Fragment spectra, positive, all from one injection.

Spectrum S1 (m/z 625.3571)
- 289.1536/43
- 301.1542/243 (C17H21N2O3+)
- 329.1483/73
- 343.1647/219 (C19H23N2O4+)
- 344.1726/672 (C19H24N2O4+•)
- 468.2490/999 (C26H34N3O5+)
- 469.2541/37
- 593.3328/165 (C33H45N4O6+)
Likely formula C34H48N4O7 ([M+H]+, ion C34H49N4O7+). Class: Tetrapyrroles and derivatives. Confidence 0.98. Retention time: 253 s.

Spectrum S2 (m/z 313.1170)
- 84.9597/156
- 149.0594/98 (C9H9O2+)
- 189.0548/41 (C11H9O3+)
- 199.0388/413 (C12H7O3+)
- 215.9562/32
- 217.0494/999 (C12H9O4+)
- 235.0600/96
- 240.0653/137 (C14H10NO3+)
Formula C17H16N2O4 ([M+H]+), rings plus double bonds: 11. No structure assigned. Retention time: 385 s.

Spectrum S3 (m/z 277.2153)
- 81.0699/382 (C6H9+)
- 93.0699/326 (C7H9+)
- 95.0853/393 (C7H11+)
- 107.0858/404 (C8H11+)
- 121.1014/999 (C9H13+)
- 135.1168/816 (C10H15+)
- 149.1325/336 (C11H17+)
- 193.0757/497
- 235.1692/604 (C15H23O2+)
- 277.2161/843 (precursor)
The ion is C18H29O2+. Confidence 1.00. Retention time: 346 s.

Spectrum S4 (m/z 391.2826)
- 135.1169/195 (C10H15+)
- 149.0234/862 (C8H5O3+)
- 255.2108/999 (C19H27+)
- 257.2260/612 (C19H29+)
- 273.2209/755 (C19H29O+)
- 285.2573/641 (C21H33+)
- 295.2416/397 (C22H31+)
- 313.2517/289 (C22H33O+)
- 331.2627/572 (C22H35O2+)
- 355.2631/660 (C24H35O2+)
The ion is C24H39O4+. Class: Steroids and steroid derivatives. Confidence 0.99. Retention time: 337 s.

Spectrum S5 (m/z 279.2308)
- 67.0543/529 (C5H7+)
- 81.0699/999 (C6H9+)
- 95.0854/878 (C7H11+)
- 109.1012/648 (C8H13+)
- 121.1010/458 (C9H13+)
- 123.1168/402 (C9H15+)
- 135.1171/452 (C10H15+)
- 147.1167/519 (C11H15+)
- 261.2208/404 (C18H29O+)
- 279.2320/647 (precursor)
The ion is C18H31O2+. Class: Fatty Acyls. Confidence 1.00. Retention time: 381 s.

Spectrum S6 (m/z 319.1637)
- 95.0855/84 (C7H11+)
- 126.0915/117 (C7H12NO+)
- 148.0756/789 (C9H10NO+)
- 151.0365/74
- 166.0863/743 (C9H12NO2+)
- 194.0811/999 (C10H12NO3+)
- 194.1174/330 (C11H16NO2+)
- 273.1594/187 (C16H21N2O2+)
- 301.2156/71
- 319.1660/60 (precursor)
Likely formula C17H22N2O4 ([M+H]+, ion C17H23N2O4+). Confidence 0.90. Retention time: 248 s.

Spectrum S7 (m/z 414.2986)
- 76.0393/999 (C2H6NO2+)
- 135.1169/355 (C10H15+)
- 147.1170/343 (C11H15+)
- 158.0813/624 (C7H12NO3+)
- 161.1326/390 (C12H17+)
- 175.1482/392 (C13H19+)
- 201.1636/812 (C15H21+)
- 215.1793/915 (C16H23+)
- 321.2577/680 (C24H33+)
- 339.2680/825 (C24H35O+)
The ion is C26H40NO3+. Class: Steroids and steroid derivatives. Confidence 1.00. Retention time: 342 s.

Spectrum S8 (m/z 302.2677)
- 73.0284/95 (C3H5O2+)
- 88.0758/41 (C4H10NO+)
- 102.0549/37 (C4H8NO2+)
- 102.0914/21 (C5H12NO+)
- 134.0814/22 (C5H12NO3+)
- 230.2477/120 (C14H32NO+)
- 240.2327/21 (C15H30NO+)
- 256.2634/254 (C16H34NO+)
- 284.2582/34 (C17H34NO2+)
- 302.2695/999 (precursor)
Likely formula C17H35NO3 ([M+H]+, ion C17H36NO3+). Confidence 0.73. Retention time: 331 s.

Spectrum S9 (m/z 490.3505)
- 70.0653/48 (C4H8N+)
- 161.1321/59 (C12H17+)
- 255.2107/74 (C19H27+)
- 273.2210/412 (C19H29O+)
- 383.2936/336 (C26H39O2+)
- 401.3057/39
- 412.3204/266 (C27H42NO2+)
- 430.3313/999 (C27H44NO3+)
- 472.3419/104 (C29H46NO4+)
- 490.3518/206 (precursor)
The ion is C29H48NO5+. Class: Steroids and steroid derivatives. Confidence 0.99. Retention time: 277 s.

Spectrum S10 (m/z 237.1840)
- 81.0699/315 (C6H9+)
- 95.0855/999 (C7H11+)
- 97.1012/125 (C7H13+)
- 107.0855/109 (C8H11+)
- 109.1012/607 (C8H13+)
- 121.1012/380 (C9H13+)
- 123.1168/270 (C9H15+)
- 137.1325/158 (C10H17+)
- 177.1637/186 (C13H21+)
- 237.1847/298 (precursor)
Likely formula C15H24O2 ([M+H]+, ion C15H25O2+). Confidence 0.87. Retention time: 243 s.

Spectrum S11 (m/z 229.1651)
- 113.9640/186
- 115.0867/999 (C5H11N2O+)
- 146.9713/34
- 163.9657/39
- 164.9845/270
- 165.0072/43
- 187.0173/30
- 188.0001/108
- 191.0879/38
- 209.0596/115
The ion is C10H21N4O2+. Confidence 0.99. Retention time: 378 s.

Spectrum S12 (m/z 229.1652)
- 76.9328/46
- 113.9639/102
- 115.0866/999 (C5H11N2O+)
- 164.9850/543
- 165.9628/66
- 173.0769/59
- 185.1586/54
- 205.9876/81
The ion is C10H21N4O2+. Confidence 0.99. Retention time: 389 s.

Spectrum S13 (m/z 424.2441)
- 62.0603/139 (C2H8NO+)
- 83.0854/38
- 95.0854/36
- 97.1011/38
- 107.0848/37
- 252.2316/125 (C16H30NO+)
- 283.2270/999 (C17H31O3+)
[M+H]+ of LPE 14:1, C19H38NO7P (rule-based lipid annotation). Retention time: 358 s.

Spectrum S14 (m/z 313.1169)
- 84.9597/135
- 189.0546/33
- 199.0388/410 (C12H7O3+)
- 215.9565/39
- 217.0495/999 (C12H9O4+)
- 235.0595/93
- 240.0655/121 (C14H10NO3+)
C17H17N2O4+ fits the precursor and fragments; [M+H]+ of C17H16N2O4. Structure not assigned. Retention time: 379 s.

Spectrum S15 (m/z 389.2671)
- 81.0699/110 (C6H9+)
- 105.0699/215 (C8H9+)
- 106.0733/122
- 157.1008/71 (C12H13+)
- 159.1169/102 (C12H15+)
- 175.1119/122 (C12H15O+)
- 335.2365/128 (C24H31O+)
- 353.2472/232 (C24H33O2+)
- 371.2581/261 (C24H35O3+)
- 389.2684/999 (precursor)
Likely formula C24H36O4 ([M+H]+, ion C24H37O4+). Class: Steroids and steroid derivatives. Confidence 0.82. Retention time: 344 s.
Possible structures (probability): 3beta-Hydroxy-7-oxochol-5-en-24-oic Acid, CC(CCC(=O)O)C1CCC2C3C(=O)C=C4CC(O)CCC4(C)C3CCC12C as [M+H]+ (43%) | 3beta-Hydroxy-11-oxo-5beta-chol-8-en-24-oic Acid, CC(CCC(=O)O)C1CCC2C3=C(C(=O)CC21C)C1(C)CCC(O)CC1CC3 as [M+H]+ (7%) | 3,6-Diketocholanic acid, CC(CCC(=O)O)C1CCC2C3CC(=O)C4CC(=O)CCC4(C)C3CCC12C as [M+H]+ (6%) | CC(CCC(=O)O)C1CCC2C3C(=O)C(O)C4CC(O)CCC4(C)C3CCC12C as [M+H-H2O]+ (5%) | none of these (39%)

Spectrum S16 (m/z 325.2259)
- 84.0808/77 (C5H10N+)
- 86.0964/999 (C5H12N+)
- 91.0542/479 (C7H7+ benzyl/tropylium)
- 233.1646/410 (C14H21N2O+)
- 325.2271/122 (precursor)
Level 2: Denatonium | C21H29N2O | [M]+ | CC[N+](CC)(CC(=O)Nc1c(C)cccc1C)Cc1ccccc1. (Organic acids and derivatives / Carboxylic acids and derivatives). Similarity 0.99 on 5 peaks. Retention time: 269 s.

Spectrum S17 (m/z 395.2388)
- 139.0366/225 (C5H8NaO3+)
- 195.1360/29 (C10H20NaO2+)
- 223.0937/95 (C10H16NaO4+)
- 223.1293/42
- 261.1824/473 (C15H26NaO2+)
- 279.1929/366 (C15H28NaO3+)
- 359.2193/274
- 377.2296/180 (C20H34NaO5+)
- 395.2403/999 (precursor)
Likely formula C20H36O6 ([M+Na]+, ion C20H36NaO6+). Confidence 0.98. Retention time: 249 s.

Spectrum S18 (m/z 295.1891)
- 81.0699/54 (C6H9+)
- 111.0441/151 (C6H7O2+)
- 135.1167/58 (C10H15+)
- 137.0597/999 (C8H9O2+)
- 147.1168/52 (C11H15+)
- 161.0962/61 (C11H13O+)
- 203.1793/107 (C15H23+)
- 231.1741/140 (C16H23O+)
- 249.1848/87 (C16H25O2+)
- 277.1798/179 (C17H25O3+)
Likely formula C17H26O4 ([M+H]+, ion C17H27O4+). Confidence 0.84. Retention time: 391 s.

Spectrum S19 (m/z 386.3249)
- 60.0810/100 (C3H10N+)
- 84.0806/54 (C5H10N+)
- 85.0284/999 (C4H5O2+)
- 327.2517/66
- 386.3255/218 (precursor)
CAR 15:0, C22H43NO4, [M+H]+; acylcarnitine by its class-specific fragments. Retention time: 390 s.

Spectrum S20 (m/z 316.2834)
- 57.0703/24
- 71.0857/22
- 102.0550/243 (C4H8NO2+)
- 116.0706/629 (C5H10NO2+)
- 238.2536/27 (C16H32N+)
- 298.2736/57 (C18H36NO2+)
- 316.2843/999 (precursor)
The ion is C18H38NO3+. Confidence 1.00. Retention time: 360 s.

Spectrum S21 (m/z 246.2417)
- 74.0600/123 (C3H8NO+)
- 184.2059/966 (C12H26N+)
- 228.2323/63 (C14H30NO+)
- 246.2426/999 (precursor)
Likely formula C14H31NO2 ([M+H]+, ion C14H32NO2+). Confidence 0.94. Retention time: 285 s.

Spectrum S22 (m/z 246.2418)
- 74.0600/60 (C3H8NO+)
- 88.0757/18 (C4H10NO+)
- 106.0861/21 (C4H12NO2+)
- 184.2057/110 (C12H26N+)
- 204.9836/14
- 205.0564/51
- 222.9930/108
- 223.0668/113
- 228.2321/430 (C14H30NO+)
- 246.2427/999 (precursor)
Likely formula C14H31NO2 ([M+H]+, ion C14H32NO2+). Class: Organonitrogen compounds. Confidence 0.96. Retention time: 297 s.
Possible structures for C14H31NO2 [M+H]+ (probability): 1-(2-hydroxyethylamino)dodecan-2-ol, CCCCCCCCCCC(O)CNCCO (40%) | 2-(2-hydroxyethylamino)dodecan-1-ol, CCCCCCCCCCC(CO)NCCO (6%) | none of these (54%)

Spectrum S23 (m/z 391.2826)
- 145.1011/353 (C11H13+)
- 149.1324/138 (C11H17+)
- 199.1480/73 (C15H19+)
- 213.1636/68 (C16H21+)
- 215.1793/121 (C16H23+)
- 245.1532/68 (C16H21O2+)
- 309.2572/999 (C23H33+)
- 319.2419/86 (C24H31+)
- 337.2521/201 (C24H33O+)
- 355.2626/437 (C24H35O2+)
12-Ketolithocholic acid, C24H38O4, [M+H]+, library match (level 2). SMILES CC(CCC(=O)O)C1CCC2C3CCC4CC(O)CCC4(C)C3CC(=O)C12C. Compound class: Steroids and steroid derivatives. Retention time: 370 s.

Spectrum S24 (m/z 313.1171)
- 84.9598/133
- 189.0547/33
- 199.0388/364 (C12H7O3+)
- 217.0495/999 (C12H9O4+)
- 235.0597/148
- 240.0651/99 (C14H10NO3+)
Formula only (level 4): C17H16N2O4, [M+H]+. Retention time: 366 s.

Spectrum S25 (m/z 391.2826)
- 107.0854/140 (C8H11+)
- 121.1015/201 (C9H13+)
- 147.1168/162 (C11H15+)
- 149.0234/485
- 215.1794/659 (C16H23+)
- 309.2572/368 (C23H33+)
- 327.2680/999 (C23H35O+)
- 337.2531/216 (C24H33O+)
- 355.2630/506 (C24H35O2+)
- 373.2730/202 (C24H37O3+)
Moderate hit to 12-Ketolithocholic acid, C1CC(C(C)CCC(=O)O)C2(C)C(=O)CC3C(CCC4CC(O)CCC43C)C12; C24H38O4 as [M+H]+. The formula is firmer than the structure. Compound class: Lipids and lipid-like molecules > Steroids and steroid derivatives. Retention time: 343 s.

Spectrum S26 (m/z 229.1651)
- 113.9635/113
- 115.0867/999 (C5H11N2O+)
- 126.0387/52
- 148.0804/51
- 163.9413/56
- 164.9845/427
- 173.0785/50
- 187.0161/61
- 188.0014/71
- 209.0608/86
The ion is C10H21N4O2+. Confidence 0.99. Retention time: 372 s.

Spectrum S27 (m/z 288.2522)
- 57.0702/27 (C4H9+)
- 73.0284/175 (C3H5O2+)
- 88.0757/159 (C4H10NO+)
- 102.0549/128 (C4H8NO2+)
- 106.0861/31 (C4H12NO2+)
- 116.0706/507 (C5H10NO2+)
- 227.2005/57 (C14H27O2+)
- 242.2478/53 (C15H32NO+)
- 270.2429/39 (C16H32NO2+)
- 288.2532/999 (precursor)
Likely formula C16H33NO3 ([M+H]+, ion C16H34NO3+). Class: Carboxylic acids and derivatives. Confidence 0.90. Retention time: 330 s.
Possible structures for C16H33NO3 [M+H]+ (probability): 2-(dodecylamino)-3-hydroxybutanoic acid, CCCCCCCCCCCCNC(C(=O)O)C(C)O (11%) | Lauryl diethanolamide, CCCCCCCCCCCC(=O)N(CCO)CCO (8%) | none of these (81%)

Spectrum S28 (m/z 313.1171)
- 84.9596/125
- 199.0392/373 (C12H7O3+)
- 217.0495/999 (C12H9O4+)
- 235.0603/94
- 240.0653/110 (C14H10NO3+)
C17H17N2O4+ fits the precursor and fragments; [M+H]+ of C17H16N2O4. Structure not assigned. Retention time: 353 s.

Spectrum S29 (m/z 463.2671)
- 99.0441/999 (C5H7O2+)
- 133.1013/216 (C10H13+)
- 139.0755/319 (C8H11O2+)
- 145.1013/178 (C11H13+)
- 159.1168/200 (C12H15+)
- 227.1425/182 (C16H19O+)
- 267.1732/275
- 269.1899/203 (C19H25O+)
- 285.1854/633 (C19H25O2+)
- 287.1997/391 (C19H27O2+)
Tentative composition C26H39O7+. Confidence 0.84. Retention time: 274 s.
Possible structures for C26H38O7 [M+H]+ (probability): Retinyl beta-glucuronide, CC(C=CC1=C(C)CCCC1(C)C)=CC=CC(C)=CCOC1OC(C(=O)O)C(O)C(O)C1O (7%) | Terretonin N, C=C1C(O)C2C(C)(CC(O)C3C(C)(C)C(OC(C)=O)CCC32C)C2C(=O)OC(C)C(=O)C12C (4%) | none of these (89%)

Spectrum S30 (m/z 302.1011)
- 136.0757/35
- 162.0548/52 (C9H8NO2+)
- 214.0860/46 (C13H12NO2+)
- 228.1015/99 (C14H14NO2+)
- 256.0966/999 (C15H14NO3+)
- 284.0920/128 (C16H14NO4+)
- 302.1025/211 (precursor)
Likely formula C16H15NO5 ([M+H]+, ion C16H16NO5+). Confidence 0.72. Retention time: 254 s.

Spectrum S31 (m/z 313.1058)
- 107.0491/390 (C7H7O+)
- 145.0648/33
- 199.0389/55 (C12H7O3+)
- 217.0495/123 (C12H9O4+)
- 221.0958/56 (C16H13O+)
- 231.0803/84 (C17H11O+)
- 249.0907/334 (C17H13O2+)
- 259.0753/112 (C18H11O2+)
- 277.0857/999 (C18H13O3+)
- 295.0962/675 (C18H15O4+)
The ion is C18H17O5+. Confidence 1.00. Retention time: 246 s.

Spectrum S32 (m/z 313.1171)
- 84.9597/150
- 95.0857/36
- 199.0391/415 (C12H7O3+)
- 217.0285/32
- 217.0497/999 (C12H9O4+)
- 235.0607/127
- 240.0658/110 (C14H10NO3+)
Ion C17H17N2O4+; neutral C17H16N2O4, RDBE 11; structure open. Retention time: 331 s.

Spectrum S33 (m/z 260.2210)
- 70.0652/65 (C4H8N+)
- 73.0284/187 (C3H5O2+)
- 88.0757/597 (C4H10NO+)
- 102.0552/99 (C4H8NO2+)
- 106.0860/103 (C4H12NO2+)
- 116.0707/460 (C5H10NO2+)
- 149.0123/96
- 172.9537/106
- 199.1692/338 (C12H23O2+)
- 260.2219/999 (precursor)
The ion is C14H30NO3+. Confidence 0.99. Retention time: 293 s.

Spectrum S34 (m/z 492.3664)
- 281.2261/56
- 299.2368/172 (C21H31O+)
- 317.2471/137 (C21H33O2+)
- 427.3207/73 (C28H43O3+)
- 456.3451/30
- 474.3574/999 (C29H48NO4+)
- 492.3685/66 (precursor)
The ion is C29H50NO5+. Confidence 0.96. Retention time: 253 s.

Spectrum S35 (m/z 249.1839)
- 84.9597/154
- 109.1011/90 (C8H13+)
- 111.0441/152 (C6H7O2+)
- 137.0597/999 (C8H9O2+)
- 143.9972/142
- 149.0121/149
- 152.0712/243
- 161.0962/136 (C11H13O+)
- 200.1050/158
- 249.1852/251 (precursor)
The ion is C16H25O2+. Confidence 1.00. Retention time: 391 s.

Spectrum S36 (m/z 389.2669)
- 95.0855/148 (C7H11+)
- 159.1169/136 (C12H15+)
- 245.1535/277 (C16H21O2+)
- 253.1586/213
- 271.1685/144 (C18H23O2+)
- 317.2266/440 (C24H29+)
- 325.2506/146
- 335.2364/999 (C24H31O+)
- 353.2470/967 (C24H33O2+)
- 371.2585/270 (C24H35O3+)
The ion is C24H37O4+. Class: Steroids and steroid derivatives. Confidence 1.00. Retention time: 314 s.

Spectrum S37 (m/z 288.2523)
- 73.0285/149 (C3H5O2+)
- 88.0757/64 (C4H10NO+)
- 102.0551/155 (C4H8NO2+)
- 116.0706/525 (C5H10NO2+)
- 137.0688/30
- 193.0758/45
- 206.9819/60
- 224.9915/123
- 270.2427/30 (C16H32NO2+)
- 288.2531/999 (precursor)
Likely formula C16H33NO3 ([M+H]+, ion C16H34NO3+). Class: Carboxylic acids and derivatives. Confidence 0.93. Retention time: 337 s.
Possible structures for C16H33NO3 [M+H]+ (probability): 2-(dodecylamino)-3-hydroxybutanoic acid, CCCCCCCCCCCCNC(C(=O)O)C(C)O (11%) | Lauryl diethanolamide, CCCCCCCCCCCC(=O)N(CCO)CCO (8%) | none of these (81%)

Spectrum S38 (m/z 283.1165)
- 151.1117/266 (C10H15O+)
- 165.0548/258 (C9H9O3+)
- 191.1065/596 (C12H15O2+)
- 201.0905/279 (C13H13O2+)
- 205.0858/232 (C12H13O3+)
- 219.1014/999 (C13H15O3+)
- 229.0859/313 (C14H13O3+)
- 237.1119/624 (C13H17O4+)
- 247.0963/638 (C14H15O4+)
- 265.1063/226 (C14H17O5+)
Likely formula C14H18O6 ([M+H]+, ion C14H19O6+). Confidence 0.93. Retention time: 293 s.

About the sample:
Species: Pan troglodytes
Mass spectrometer: Q Exactive
Method: LC-MS/MS, Q Exactive, DDA
Extract: 50% methanol
Material: feces
Project: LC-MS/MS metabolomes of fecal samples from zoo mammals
Tags: Feces
